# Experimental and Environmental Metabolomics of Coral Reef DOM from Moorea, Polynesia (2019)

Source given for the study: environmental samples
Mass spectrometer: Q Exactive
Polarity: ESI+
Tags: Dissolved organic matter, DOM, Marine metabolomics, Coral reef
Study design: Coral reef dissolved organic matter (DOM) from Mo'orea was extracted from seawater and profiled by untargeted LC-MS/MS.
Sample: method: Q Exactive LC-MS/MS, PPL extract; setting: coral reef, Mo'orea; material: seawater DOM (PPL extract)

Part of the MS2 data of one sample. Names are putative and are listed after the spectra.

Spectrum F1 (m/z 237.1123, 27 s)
+++ (>30%): [191.107 [C12H15O2+] 145.101 [C11H13+] 237.113 [C13H17O4+ (precursor)] 219.101 [C13H15O3+] 177.091 [C11H13O2+] 219.138 149.096 [C10H13O+] 173.096 [C12H13O+] 131.086 [C10H11+] 121.101 [C9H13+] 163.112 [C11H15O+] 163.075 [C10H11O2+] 107.086 [C8H11+] 105.070 [C8H9+] 119.086 [C9H11+] 135.081 [C9H11O+] 133.102 [C10H13+] 93.070 [C7H9+]]
++ (5-30%): [121.065 [C8H9O+] 147.117 159.080 [C11H11O+] 173.132 177.055 191.143 191.070 81.070 177.127 159.117 [C12H15+] 147.081 [C10H11O+] 201.091 [C13H13O2+] 95.049 [C6H7O+] 135.117 95.086 [C7H11+] 219.065 109.065 [C7H9O+] 117.070 [C9H9+]]
Spectrum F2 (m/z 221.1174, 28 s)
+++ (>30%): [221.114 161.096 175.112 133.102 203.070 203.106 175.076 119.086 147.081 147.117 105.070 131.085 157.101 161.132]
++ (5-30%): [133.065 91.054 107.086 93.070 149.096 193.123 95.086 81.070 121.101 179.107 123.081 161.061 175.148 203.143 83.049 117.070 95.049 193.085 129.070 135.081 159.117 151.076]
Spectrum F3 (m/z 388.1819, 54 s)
+++ (>30%): [85.029 [C4H5O2+] 127.039 [C6H7O3+] 145.050 [C6H9O4+] 159.065 [C7H11O4+] 97.029 [C5H5O2+] 177.076 [C7H13O5+] 99.044 [C5H7O2+] 163.060 [C6H11O5+] 87.044 [C4H7O2+]]
++ (5-30%): [141.055 [C7H9O3+] 111.044 [C6H7O2+] 91.039 [C3H7O3+] 109.029 [C6H5O2+] 81.034 [C5H5O+] 75.044 [C3H7O2+] 193.071 [C7H13O6+] 113.060 [C6H9O2+] 129.055 [C6H9O3+] 103.039 [C4H7O3+] 83.049 [C5H7O+] 115.039 [C5H7O3+] 117.055 [C5H9O3+] 157.050 [C7H9O4+] 155.034 [C7H7O4+] 353.085 105.055 [C4H9O3+] 175.061 [C7H11O5+] 335.076 353.128 371.094]
+ (<5%): [101.060 [C5H9O2+] 133.050 [C5H9O4+] 191.092 [C8H15O5+] 131.071 [C6H11O3+] 173.045 [C7H9O5+] 335.114]
Spectrum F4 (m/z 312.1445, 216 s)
+++ (>30%): [312.146 [C15H22NO6+ (precursor)] 294.135 [C15H20NO5+] 127.039 [C6H7O3+]]
++ (5-30%): [280.119 [C14H18NO5+] 294.098 295.123 266.139 [C14H20NO4+] 262.108 [C14H16NO4+] 234.113 [C13H16NO3+] 277.110 276.124 [C15H18NO4+] 206.117 [C12H16NO2+] 248.092 [C13H14NO4+] 207.102 [C12H15O3+] 175.076 [C11H11O2+] 220.097 [C12H14NO3+] 252.122 124.076 [C7H10NO+] 276.088 266.104 231.104 169.050 [C8H9O4+] 294.171 248.128 [C14H18NO3+] 189.091 [C12H13O2+] 249.111 216.102 [C13H14NO2+] 147.081 [C10H11O+] 259.096 [C15H15O4+] 252.086 238.107 [C12H16NO4+] 234.077 [C12H12NO4+] 89.060 [C4H9O2+] 111.044 [C6H7O2+] 192.101 [C11H14NO2+] 224.129 [C12H18NO3+]]
Spectrum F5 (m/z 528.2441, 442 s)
+++ (>30%): [89.060 [C4H9O2+] 133.086 [C6H13O3+] 145.101 [C11H13+] 191.107 [C12H15O2+] 461.183 99.044 [C5H7O2+] 493.206 [C25H33O10+] 109.065 [C7H9O+] 151.075 [C9H11O2+] 415.176 [C23H27O7+] 163.112 [C11H15O+] 401.161 355.155 83.049 [C5H7O+] 119.086 [C9H11+] 189.091 [C12H13O2+] 479.198 433.195 [C19H31NO10+•] 121.101 [C9H13+] 135.081 [C9H11O+] 107.086 [C8H11+] 209.118 [C12H17O3+] 95.049 [C6H7O+] 81.070 [C6H9+] 123.081 [C8H11O+] 155.071 [C8H11O3+] 173.097 [C12H13O+] 161.096 [C11H13O+] 215.108 [C14H15O2+] 341.140 443.164 137.060 [C8H9O2+] 95.086 [C7H11+] 105.070 [C8H9+] 125.060 [C7H9O2+] 165.091 [C10H13O2+]]
Spectrum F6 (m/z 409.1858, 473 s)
+++ (>30%): [409.187 [C21H29O8+ (precursor)] 331.155 [C19H23O5+] 299.129 [C18H19O4+] 271.133 [C17H19O3+] 359.148 119.086 [C9H11+] 391.170 313.144 [C19H21O4+] 285.149 [C18H21O3+] 377.158 93.070 [C7H9+] 145.101 [C11H13+] 317.139 [C18H21O5+] 121.102 [C9H13+] 157.101 [C12H13+] 257.117 [C16H17O3+] 225.128 [C16H17O+] 392.174 183.117 [C14H15+] 173.096 [C12H13O+] 243.138 [C16H19O2+] 211.112 [C15H15O+] 229.123 [C15H17O2+] 109.065 [C7H9O+] 123.080 [C8H11O+] 345.171 215.108 [C14H15O2+] 135.081 [C9H11O+] 374.162 187.112 [C13H15O+] 171.117 [C13H15+] 107.086 [C8H11+] 95.049 [C6H7O+] 133.101 [C10H13+] 159.080 [C11H11O+] 165.091 [C10H13O2+]]
Spectrum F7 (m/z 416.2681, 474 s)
+++ (>30%): [151.097 [C6H15O4+] 89.060 [C4H9O2+] 319.285 [C18H39O4+] 133.086 [C6H13O3+]]
++ (5-30%): [192.138 [C12H18NO+] 85.101 [C6H13+] 349.165 381.196 367.176 321.170 303.159 331.154 367.138 289.143 307.118 321.133 271.133 219.102 339.143 363.180 119.049 [C8H7O+] 335.183 307.154 275.128 243.139 247.096 107.086 [C8H11+] 289.107 261.113 109.065 [C7H9O+] 261.150 107.070 [C4H11O3+] 335.150 317.138 349.127 293.138]
Spectrum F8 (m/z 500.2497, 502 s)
+++ (>30%): [433.187 [C23H29O8+] 373.166 [C21H25O6+] 451.206 313.144 405.197 465.215 117.055 [C5H9O3+] 123.081 [C8H11O+] 107.086 [C8H11+] 167.071 [C9H11O3+] 95.049 [C6H7O+] 401.158 355.154 [C21H23O5+] 327.160 165.091 [C10H13O2+] 387.183 151.075 [C9H11O2+] 99.044 [C5H7O2+] 109.065 [C7H9O+] 215.108 [C14H15O2+] 161.096 [C11H13O+] 341.138 119.086 [C9H11+] 95.086 [C7H11+] 133.102 [C10H13+] 121.102 [C9H13+] 181.086 [C10H13O3+] 177.091 [C11H13O2+] 299.128 331.155 135.081 [C9H11O+] 345.169 93.070 [C7H9+] 359.150 391.179 153.055 [C8H9O3+]]
Spectrum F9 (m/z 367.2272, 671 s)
+++ (>30%): [367.228 [C24H31O3+ (precursor)]]
++ (5-30%): [352.204 [C23H28O3+•] 337.180 [C22H25O3+] 311.165 [C20H23O3+]]
+ (<5%): [86.060 109.102 [C8H13+] 326.261 95.086 [C7H11+] 81.070 [C6H9+] 83.086 [C6H11+] 93.070 [C7H9+] 103.087 97.065 [C6H9O+] 255.104 107.086 [C8H11+] 133.102 [C10H13+] 175.148 [C13H19+] 149.133 [C11H17+] 187.111 [C13H15O+] 109.065 [C7H9O+] 349.312 79.055 [C6H7+] 185.096 [C13H13O+] 97.101 [C7H13+] 308.298 121.101 [C9H13+] 91.054 [C7H7+] 99.044 [C5H7O2+] 135.118 [C10H15+] 349.269 175.111 345.302 322.228 85.076 307.310 349.214]

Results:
F1 (237.1123): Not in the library, but it fragments like 3a-hydroxy-3,5a,9-trimethyl-3,4,5,6,7,9b-hexahydrobenzo[g][1]benzofuran-2,8-dione (CC1=C2C3OC(=O)C(C)C3(O)CCC2(C)CCC1=O) offset by -28.0313 = -C2H4. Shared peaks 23, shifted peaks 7. Likely C13H16O4, observed as [M+H]+. The formula is firmer than the structure.
F2 (221.1174): Unassigned.
F3 (388.1819): Likely formula C14H26O11 ([M+NH4]+, ion C14H30NO11+). Class: Organooxygen compounds.
F4 (312.1445): Likely formula C15H21NO6 ([M+H]+, ion C15H22NO6+).
Structure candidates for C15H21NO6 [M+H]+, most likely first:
Domoic acid, CC(=CC=CC(C)C(=O)O)C1CNC(C(=O)O)C1CC(=O)O: 20%
other: 80%
F5 (528.2441): Ion formula C25H38NO11+; adduct and structure open. (p = 0.97)
F6 (409.1858): Likely formula C21H28O8 ([M+H]+, ion C21H29O8+). (p = 0.96)
F7 (416.2681): Ion formula C18H42NO7S+; adduct and structure open. Class: Organic sulfuric acids and derivatives.
F8 (500.2497): Likely formula C24H34O10 ([M+NH4]+, ion C24H38NO10+).
F9 (367.2272): Ion formula C24H31O3+; adduct and structure open. (p = 0.97)
